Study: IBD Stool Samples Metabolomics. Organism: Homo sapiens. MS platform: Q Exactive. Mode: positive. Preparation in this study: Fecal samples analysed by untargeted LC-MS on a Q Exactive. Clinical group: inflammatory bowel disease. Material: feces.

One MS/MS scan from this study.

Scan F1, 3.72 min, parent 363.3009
VERY STRONG [>60%]: 72.0811 [C4H10N+]; 363.3011 [C22H39N2O2+ (precursor)] | STRONG [25-60%]: 328.2642 [C22H34NO+] | MEDIUM [5-25%]: 70.0656 [C4H8N+]; 90.9769; 158.9646; 173.1328 [C13H17+]; 288.2330 [C19H30NO+]; 305.2597 [C19H33N2O+]; 345.2906 [C22H37N2O+]
Assignment: C22H39N2O2+; most likely C22H38N2O2 as [M+H]+. No structure assigned.
